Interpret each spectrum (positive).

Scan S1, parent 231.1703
Very strong: 72.081 [C4H10N+ (loss of C7H13NO3)]
Medium: 231.170 [C11H23N2O3+ precursor] / 114.091 [C6H12NO+ (loss of C5H11NO2)] / 86.096 [C5H12N+ (loss of C6H11NO3)]
Weak: 132.102 [C6H14NO2+ (loss of C5H9NO)] / 79.054 [C6H7+ (loss of C5H16N2O3)] / 118.087 [C5H12NO2+ (loss of C6H11NO)] / 55.055 [C4H7+ (loss of C7H16N2O3)] / 214.144 [C11H20NO3+ (loss of NH3)] / 69.070 [C5H9+ (loss of C6H14N2O3)] / 91.069 / 70.065 / 96.081 / 97.065 / 128.951
Ion C11H23N2O3+, likely [M+H]+ of C11H22N2O3; structure open. Likely class: Carboxylic acids and derivatives. Confidence 0.99. Retention time: 181 s.
Structure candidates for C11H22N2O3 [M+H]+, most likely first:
2-(6-aminohexanoylamino)-3-methylbutanoic acid, CC(C)C(NC(=O)CCCCCN)C(=O)O: 30%
2-(6-aminohexanoylamino)pentanoic acid, CCCC(NC(=O)CCCCCN)C(=O)O: 25%
something else: 45%

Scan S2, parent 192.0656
Very strong: 146.060 [C9H8NO+ (loss of CH2O2)] / 174.055 [C10H8NO2+ (loss of H2O)]
Medium: 118.065 [C8H8N+ (loss of C2H2O3)] / 164.070 [C9H10NO2+ (loss of CO)] / 192.065 [C10H10NO3+ precursor]
Weak: 117.057 / 162.055 / 132.045 / 119.049 / 106.065 / 156.044 / 136.076 / 75.026 / 150.055 / 65.039 / 134.059 / 145.052 / 160.039 / 168.939 / 148.076
Ion C10H10NO3+, likely [M+H]+ of C10H9NO3; structure open. Confidence 0.70. Retention time: 182 s.

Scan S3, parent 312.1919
Very strong: 70.065 [C4H8N+]
Strong: 213.123 [C10H17N2O3+ (loss of C5H9NO)]
Medium: 116.071 [C5H10NO2+ (loss of C10H16N2O2)] / 312.193 [C15H26N3O4+ precursor] / 197.128 [C10H17N2O2+ (loss of C5H9NO2)]
Weak: 169.133 [C9H17N2O+ (loss of C6H9NO3)] / 295.166 [C15H23N2O4+ (loss of NH3)] / 100.075 [C5H10NO+] / 215.138 [C10H19N2O3+ (loss of C5H7NO)] / 84.081 / 152.107 / 295.132 / 72.081 / 124.076 / 86.097 / 192.058 / 140.072 / 142.837
Ion C15H26N3O4+, likely [M+H]+ of C15H25N3O4; structure open. Likely class: Carboxylic acids and derivatives. Confidence 1.00. Retention time: 183 s.
Structure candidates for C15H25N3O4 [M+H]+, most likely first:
NCCCCC(=O)N1CCCC1C(=O)N1CCCC1C(=O)O (in silico): 16%
Val-pro-pro, CC(C)C(N)C(=O)N1CCCC1C(=O)N1CCCC1C(=O)O: 8%
something else: 76%

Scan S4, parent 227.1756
Very strong: 227.175 [C12H23N2O2+ precursor]
Strong: 96.081 [C6H10N+ (loss of C6H13NO2)]
Medium: 114.091 [C6H12NO+ (loss of C6H11NO)] / 209.165 [C12H21N2O+ (loss of H2O)] / 69.070 [C5H9+ (loss of C7H14N2O2)]
Weak: 79.054 [C6H7+ (loss of C6H16N2O2)] / 113.107 [C6H13N2+ (loss of C6H10O2)] / 97.065 [C6H9O+ (loss of C6H14N2O)] / 100.112 [C6H14N+ (loss of C6H9NO2)] / 107.086 [C8H11+ (loss of C4H12N2O2)] / 67.054 [C5H7+ (loss of C7H16N2O2)] / 86.096 [C5H12N+ (loss of C7H11NO2)] / 86.060 [C4H8NO+ (loss of C8H15NO)] / 55.054 [C4H7+ (loss of C8H16N2O2)] / 162.967 / 70.065 / 149.060 / 81.070 / 182.181
Composition C12H23N2O2+; not identified further. Confidence 0.99. Retention time: 183 s.

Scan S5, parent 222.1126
Very strong: 222.112 [C12H16NO3+ precursor]
Strong: 58.065 [C3H8N+ (loss of C9H8O3)] / 119.049 [C8H7O+ (loss of C4H9NO2)] / 178.123 [C11H16NO+ (loss of CO2)] / 163.039 [C9H7O3+ (loss of C3H9N)] / 135.044 [C8H7O2+ (loss of C4H9NO)]
Medium: 176.071 [C10H10NO2+ (loss of C2H6O)] / 118.041 [C8H6O+•] / 130.065 [C9H8N+ (loss of C3H8O3)] / 158.059 [C10H8NO+ (loss of C2H8O2)] / 107.049 [C7H7O+ (loss of C5H9NO2)]
Weak: 59.073 / 204.065 / 169.064 [C12H9O+ (loss of 2 H2O + NH3)] / 60.081 [C3H10N+ (loss of C9H6O3)] / 216.267 / 143.084 / 180.011 / 70.065 [C4H8N+ (loss of C8H8O3)] / 84.080 [C5H10N+ (loss of C7H6O3)] / 54.899
Composition C12H16NO3+; not identified further. Confidence 1.00. Retention time: 184 s.

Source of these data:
Source: Mus musculus
Mass spectrometer: Q Exactive
Material: cecum
Genotype: Baat knockout
Extract: 70% methanol
Dataset: BAAT knockout mouse metabolome
Tags: Mouse, bile acid, BAAT
